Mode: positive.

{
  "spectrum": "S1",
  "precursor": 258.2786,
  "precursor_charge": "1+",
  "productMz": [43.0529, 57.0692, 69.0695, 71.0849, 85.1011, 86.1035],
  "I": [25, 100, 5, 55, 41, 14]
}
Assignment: The ion is C16H36NO+. Confidence 1.00. Retention time: 436 s.

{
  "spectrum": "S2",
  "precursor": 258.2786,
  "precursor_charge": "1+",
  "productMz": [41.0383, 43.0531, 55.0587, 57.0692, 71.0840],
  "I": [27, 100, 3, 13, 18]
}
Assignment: The ion is C16H36NO+. Confidence 0.96. Retention time: 436 s.

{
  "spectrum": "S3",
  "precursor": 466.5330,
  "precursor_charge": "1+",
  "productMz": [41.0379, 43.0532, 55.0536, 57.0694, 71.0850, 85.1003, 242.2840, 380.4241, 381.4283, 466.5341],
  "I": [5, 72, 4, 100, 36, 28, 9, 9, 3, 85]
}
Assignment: The ion is C32H68N+. Confidence 1.00. Retention time: 437 s.

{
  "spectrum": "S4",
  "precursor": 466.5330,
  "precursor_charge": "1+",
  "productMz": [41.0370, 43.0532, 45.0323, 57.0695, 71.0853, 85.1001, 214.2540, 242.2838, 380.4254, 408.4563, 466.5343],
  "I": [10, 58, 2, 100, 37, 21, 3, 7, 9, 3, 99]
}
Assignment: Fragments: 57.0695 C4H9+, 43.0532 C3H7+. The ion is C32H68N+. Confidence 1.00. Retention time: 438 s.

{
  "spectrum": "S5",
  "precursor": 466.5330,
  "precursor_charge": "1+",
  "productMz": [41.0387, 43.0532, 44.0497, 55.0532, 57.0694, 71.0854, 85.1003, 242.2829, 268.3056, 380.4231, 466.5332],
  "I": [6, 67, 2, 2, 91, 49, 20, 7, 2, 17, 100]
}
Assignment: Peaks explained: 71.0854 C5H11+, 57.0694 C4H9+, 43.0532 C3H7+. The ion is C32H68N+. Confidence 1.00. Retention time: 439 s.

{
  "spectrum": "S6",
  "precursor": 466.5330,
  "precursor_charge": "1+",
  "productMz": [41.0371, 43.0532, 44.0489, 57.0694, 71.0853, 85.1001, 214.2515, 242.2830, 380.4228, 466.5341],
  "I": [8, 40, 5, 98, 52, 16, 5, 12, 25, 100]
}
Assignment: The ion is C32H68N+. Likely class: Organonitrogen compounds. Confidence 1.00. Retention time: 442 s.

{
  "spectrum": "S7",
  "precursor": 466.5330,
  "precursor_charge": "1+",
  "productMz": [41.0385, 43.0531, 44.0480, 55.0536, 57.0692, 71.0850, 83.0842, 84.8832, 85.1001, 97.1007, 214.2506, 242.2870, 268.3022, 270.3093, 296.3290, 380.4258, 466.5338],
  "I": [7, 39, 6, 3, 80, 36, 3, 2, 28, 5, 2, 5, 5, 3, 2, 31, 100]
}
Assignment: Fragments: 71.0850 C5H11+, 57.0692 C4H9+, 43.0531 C3H7+. The ion is C32H68N+. Confidence 1.00. Retention time: 443 s.

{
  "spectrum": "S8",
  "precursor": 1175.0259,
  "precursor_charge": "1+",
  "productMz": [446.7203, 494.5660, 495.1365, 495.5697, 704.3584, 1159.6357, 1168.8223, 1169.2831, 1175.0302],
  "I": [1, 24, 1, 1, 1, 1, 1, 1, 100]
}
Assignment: Not annotated. Retention time: 444 s.

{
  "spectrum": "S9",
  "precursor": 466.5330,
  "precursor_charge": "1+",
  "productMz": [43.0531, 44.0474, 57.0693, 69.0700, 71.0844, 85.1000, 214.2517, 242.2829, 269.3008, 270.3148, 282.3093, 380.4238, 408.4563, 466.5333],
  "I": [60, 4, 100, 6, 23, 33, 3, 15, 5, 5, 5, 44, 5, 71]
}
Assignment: The ion is C32H68N+. Confidence 1.00. Retention time: 445 s.

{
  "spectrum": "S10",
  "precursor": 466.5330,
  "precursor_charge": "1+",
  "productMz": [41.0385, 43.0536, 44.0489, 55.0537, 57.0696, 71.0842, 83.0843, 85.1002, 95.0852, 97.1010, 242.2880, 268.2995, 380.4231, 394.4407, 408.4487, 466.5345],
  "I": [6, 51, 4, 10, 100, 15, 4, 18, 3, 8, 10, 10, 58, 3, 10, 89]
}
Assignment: The ion is C32H68N+. Confidence 1.00. Retention time: 446 s.

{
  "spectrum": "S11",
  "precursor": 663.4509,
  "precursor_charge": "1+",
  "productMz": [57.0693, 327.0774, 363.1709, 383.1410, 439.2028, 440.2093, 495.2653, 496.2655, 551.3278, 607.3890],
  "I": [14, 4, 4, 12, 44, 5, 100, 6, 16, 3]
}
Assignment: The ion is C42H64O4P+. Likely class: Organic phosphoric acids and derivatives. Confidence 0.95. Retention time: 448 s.

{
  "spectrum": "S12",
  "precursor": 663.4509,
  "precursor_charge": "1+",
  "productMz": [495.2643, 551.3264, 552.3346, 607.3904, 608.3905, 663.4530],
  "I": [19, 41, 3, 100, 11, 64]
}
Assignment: The precursor loses C4H8 (butene) to 607.3904. C42H63O4P, [M+H]+: Tris(2,4-di-tert-butylphenyl)phosphate or an isomer (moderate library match). CC(C)(C)c1ccc(OP(=O)(Oc2ccc(C(C)(C)C)cc2C(C)(C)C)Oc2ccc(C(C)(C)C)cc2C(C)(C)C)c(C(C)(C)C)c1. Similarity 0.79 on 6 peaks. Retention time: 449 s.

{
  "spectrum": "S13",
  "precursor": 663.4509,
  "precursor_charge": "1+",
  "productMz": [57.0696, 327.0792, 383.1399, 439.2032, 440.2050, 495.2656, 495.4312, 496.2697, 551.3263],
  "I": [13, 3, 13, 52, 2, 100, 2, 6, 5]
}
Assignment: Not annotated. Retention time: 450 s.

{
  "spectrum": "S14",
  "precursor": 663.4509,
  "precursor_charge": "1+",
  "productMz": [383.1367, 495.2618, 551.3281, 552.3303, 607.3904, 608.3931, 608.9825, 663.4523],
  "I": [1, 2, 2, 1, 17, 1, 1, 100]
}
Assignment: Fragment formulas: 607.3904 C38H56O4P+, 551.3281 C34H48O4P+. The ion is C42H64O4P+. Confidence 0.92. Retention time: 451 s.

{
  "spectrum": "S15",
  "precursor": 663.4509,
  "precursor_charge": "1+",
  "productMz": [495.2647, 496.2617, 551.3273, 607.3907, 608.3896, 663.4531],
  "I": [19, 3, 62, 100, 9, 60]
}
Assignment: [M+H]+ of C42H63O4P. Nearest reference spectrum Tris(2,4-di-tert-butylphenyl)phosphate, CC(C)(C)c1ccc(OP(=O)(Oc2ccc(C(C)(C)C)cc2C(C)(C)C)Oc2ccc(C(C)(C)C)cc2C(C)(C)C)c(C(C)(C)C)c1; the fit is partial, so an isomer is as likely. Retention time: 451 s.

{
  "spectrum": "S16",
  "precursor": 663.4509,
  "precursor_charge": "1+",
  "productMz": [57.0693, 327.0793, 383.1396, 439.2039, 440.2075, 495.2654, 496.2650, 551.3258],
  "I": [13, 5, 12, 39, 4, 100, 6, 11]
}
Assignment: Main product ions: 495.2654 C30H40O4P+, 439.2039 C26H32O4P+, 57.0693 C4H9+. The ion is C42H64O4P+. Confidence 0.94. Retention time: 451 s.

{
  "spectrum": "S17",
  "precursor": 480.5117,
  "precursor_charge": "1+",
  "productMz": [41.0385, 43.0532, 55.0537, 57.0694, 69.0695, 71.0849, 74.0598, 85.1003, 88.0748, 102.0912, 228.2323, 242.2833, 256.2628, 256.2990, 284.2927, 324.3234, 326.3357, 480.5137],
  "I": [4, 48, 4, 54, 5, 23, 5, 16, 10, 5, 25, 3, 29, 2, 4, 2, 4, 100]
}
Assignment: Likely formula C32H65NO ([M+H]+, ion C32H66NO+). Likely class: Fatty Acyls. Confidence 0.99. Retention time: 456 s.
Candidates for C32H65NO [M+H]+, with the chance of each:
  N-hexadecylhexadecanamide, CCCCCCCCCCCCCCCCNC(=O)CCCCCCCCCCCCCCC: 30%
  N-octadecyltetradecanamide, CCCCCCCCCCCCCCCCCCNC(=O)CCCCCCCCCCCCC: 18%
  none of these: 52%

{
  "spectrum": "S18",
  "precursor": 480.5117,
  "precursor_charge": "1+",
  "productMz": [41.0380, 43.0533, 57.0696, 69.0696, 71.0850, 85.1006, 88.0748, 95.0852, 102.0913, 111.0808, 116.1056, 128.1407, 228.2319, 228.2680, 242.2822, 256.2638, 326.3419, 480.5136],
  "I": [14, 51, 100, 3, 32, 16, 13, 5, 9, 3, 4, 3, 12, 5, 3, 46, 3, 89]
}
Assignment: Assigned ions: 57.0696 C4H9+, 43.0533 C3H7+. Likely formula C32H65NO ([M+H]+, ion C32H66NO+). Confidence 0.98. Retention time: 457 s.
Candidates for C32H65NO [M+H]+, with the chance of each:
  N-hexadecylhexadecanamide, CCCCCCCCCCCCCCCCNC(=O)CCCCCCCCCCCCCCC: 30%
  N-octadecyltetradecanamide, CCCCCCCCCCCCCCCCCCNC(=O)CCCCCCCCCCCCC: 18%
  none of these: 52%

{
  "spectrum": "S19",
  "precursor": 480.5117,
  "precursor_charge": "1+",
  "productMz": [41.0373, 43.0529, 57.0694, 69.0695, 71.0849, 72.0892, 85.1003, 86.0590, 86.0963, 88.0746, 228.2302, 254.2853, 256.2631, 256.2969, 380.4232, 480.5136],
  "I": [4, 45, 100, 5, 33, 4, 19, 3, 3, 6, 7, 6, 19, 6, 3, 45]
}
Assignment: Fragments: 85.1003 C6H13+, 71.0849 C5H11+, 57.0694 C4H9+. Likely formula C32H65NO ([M+H]+, ion C32H66NO+). Confidence 0.98. Retention time: 460 s.
Candidates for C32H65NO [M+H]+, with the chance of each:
  N-hexadecylhexadecanamide, CCCCCCCCCCCCCCCCNC(=O)CCCCCCCCCCCCCCC: 30%
  N-octadecyltetradecanamide, CCCCCCCCCCCCCCCCCCNC(=O)CCCCCCCCCCCCC: 18%
  none of these: 52%

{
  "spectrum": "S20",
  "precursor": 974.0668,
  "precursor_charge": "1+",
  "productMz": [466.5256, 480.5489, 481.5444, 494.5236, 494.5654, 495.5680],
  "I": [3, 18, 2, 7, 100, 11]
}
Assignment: Unknown. Retention time: 461 s.

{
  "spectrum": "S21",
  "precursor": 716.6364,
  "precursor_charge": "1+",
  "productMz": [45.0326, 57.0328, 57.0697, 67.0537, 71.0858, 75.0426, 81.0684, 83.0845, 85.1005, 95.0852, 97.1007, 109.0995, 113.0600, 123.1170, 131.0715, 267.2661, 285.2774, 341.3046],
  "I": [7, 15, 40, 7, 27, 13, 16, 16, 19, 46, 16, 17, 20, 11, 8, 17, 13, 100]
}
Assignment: Assigned ions: 341.3046 C21H41O3+, 95.0852 C7H11+, 57.0697 C4H9+. Likely formula C42H82O7 ([M+NH4]+, ion C42H86NO7+). Likely class: Glycerolipids. Confidence 0.98. Retention time: 463 s.
Candidates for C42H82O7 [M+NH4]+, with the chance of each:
  CCCCCCCCCCCCCCCCCC(=O)OCC(COCC(O)CO)OC(=O)CCCCCCCCCCCCCCCCC: 16%
  CCCCCCCCCCCCCCCCCC(=O)OCC(COC(=O)CCCCCCCCCCCCCCCCC)OCC(O)CO (in silico): 6%
  CCCCCCCCCCCCCCCCCC(=O)OCC(O)COCC(CO)OC(=O)CCCCCCCCCCCCCCCCC: 5%
  CC(C)CCCCCCCCCCCCCCC(=O)OCC(O)COCC(O)COC(=O)CCCCCCCCCCCCCCC(C)C: 5%
  CCCCCCCCCCCCCCCCCC(=O)OCC(O)COCC(O)COC(=O)CCCCCCCCCCCCCCCCC: 4%
  none of these: 64%

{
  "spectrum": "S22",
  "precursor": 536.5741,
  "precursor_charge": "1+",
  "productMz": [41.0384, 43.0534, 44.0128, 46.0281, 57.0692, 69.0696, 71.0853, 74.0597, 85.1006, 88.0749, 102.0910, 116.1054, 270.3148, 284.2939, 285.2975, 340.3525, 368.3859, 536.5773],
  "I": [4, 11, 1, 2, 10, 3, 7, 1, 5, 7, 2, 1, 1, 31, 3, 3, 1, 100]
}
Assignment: Fragments: 284.2939 C18H38NO+, 43.0534 C3H7+. Likely formula C36H73NO ([M+H]+, ion C36H74NO+). Confidence 0.93. Retention time: 478 s.
Candidates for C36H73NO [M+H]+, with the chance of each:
  N-octadecyloctadecanamide, CCCCCCCCCCCCCCCCCCNC(=O)CCCCCCCCCCCCCCCCC: 30%
  CCCCCCCCCCCCCCCCCCNC(=O)CCCCCCCCCCCCCCC(C)C (in silico): 6%
  none of these: 64%

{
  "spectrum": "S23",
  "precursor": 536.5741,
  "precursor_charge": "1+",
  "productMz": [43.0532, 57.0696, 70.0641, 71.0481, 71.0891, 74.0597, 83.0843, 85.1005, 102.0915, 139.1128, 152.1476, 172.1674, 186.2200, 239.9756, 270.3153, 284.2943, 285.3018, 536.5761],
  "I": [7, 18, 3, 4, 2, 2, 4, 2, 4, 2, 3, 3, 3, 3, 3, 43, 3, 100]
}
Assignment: The ion is C36H74NO+. Confidence 1.00. Retention time: 481 s.

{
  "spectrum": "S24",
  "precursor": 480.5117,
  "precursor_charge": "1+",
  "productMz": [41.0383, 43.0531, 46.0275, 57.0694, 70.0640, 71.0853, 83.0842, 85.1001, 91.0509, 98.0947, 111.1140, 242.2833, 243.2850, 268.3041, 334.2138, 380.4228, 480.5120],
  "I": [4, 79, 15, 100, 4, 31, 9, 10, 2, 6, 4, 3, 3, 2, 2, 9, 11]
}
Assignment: Fragments: 71.0853 C5H11+, 57.0694 C4H9+, 43.0531 C3H7+. The ion is C32H66NO+. Confidence 0.99. Retention time: 485 s.

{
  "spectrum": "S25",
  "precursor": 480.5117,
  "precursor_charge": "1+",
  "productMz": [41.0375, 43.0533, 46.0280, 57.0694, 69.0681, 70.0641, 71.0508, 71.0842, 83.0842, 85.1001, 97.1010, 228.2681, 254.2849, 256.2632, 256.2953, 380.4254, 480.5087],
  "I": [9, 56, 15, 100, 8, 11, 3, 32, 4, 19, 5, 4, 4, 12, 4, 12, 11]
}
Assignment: Assigned ions: 85.1001 C6H13+, 57.0694 C4H9+, 46.0280 CH4NO+, 43.0533 C3H7+. Likely formula C32H65NO ([M+H]+, ion C32H66NO+). Confidence 0.99. Retention time: 489 s.
Candidates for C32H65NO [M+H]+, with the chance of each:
  CCCCCCCCCCCCCCCCN(C=O)CCCCCCCCCCCCCCC (in silico): 16%
  N-hexadecylhexadecanamide, CCCCCCCCCCCCCCCCNC(=O)CCCCCCCCCCCCCCC: 3%
  none of these: 81%

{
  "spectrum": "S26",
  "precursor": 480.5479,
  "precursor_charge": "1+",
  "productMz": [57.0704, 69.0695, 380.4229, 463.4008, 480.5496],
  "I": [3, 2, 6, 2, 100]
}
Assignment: Main product ions: 380.4229 C26H54N+, 69.0695 C5H9+, 57.0704 C4H9+. The ion is C33H70N+. Likely class: Organonitrogen compounds. Confidence 0.97. Retention time: 504 s.

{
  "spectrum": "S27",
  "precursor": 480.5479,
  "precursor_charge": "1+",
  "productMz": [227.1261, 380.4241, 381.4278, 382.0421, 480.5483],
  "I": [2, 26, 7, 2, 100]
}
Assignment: The ion is C33H70N+. Confidence 0.93. Retention time: 504 s.
Candidates, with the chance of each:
  dodecyl(triheptyl)azanium, CCCCCCCCCCCC[N+](CCCCCCC)(CCCCCCC)CCCCCCC as [M]+: 24%
  didecyl-heptyl-hexylazanium, CCCCCCCCCC[N+](CCCCCC)(CCCCCCC)CCCCCCCCCC as [M]+: 5%
  N-hexadecyl-N-methylhexadecan-1-amine, CCCCCCCCCCCCCCCCN(C)CCCCCCCCCCCCCCCC as [M+H]+: 3%
  none of these: 68%

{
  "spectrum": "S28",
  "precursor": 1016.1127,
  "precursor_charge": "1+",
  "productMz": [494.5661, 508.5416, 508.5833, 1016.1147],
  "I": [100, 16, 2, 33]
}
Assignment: No annotation. Retention time: 527 s.

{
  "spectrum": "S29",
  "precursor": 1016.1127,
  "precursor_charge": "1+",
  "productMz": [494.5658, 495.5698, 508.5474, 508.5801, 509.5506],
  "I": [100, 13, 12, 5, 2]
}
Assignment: Unknown. Retention time: 527 s.

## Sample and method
Sample origin: Phaeobacter piscinae
Instrument: 6540 Q-TOF LC/MS
Time: 72 h
Genotype: wild type
Genome: PRJNA266107
Strain: S26
Study: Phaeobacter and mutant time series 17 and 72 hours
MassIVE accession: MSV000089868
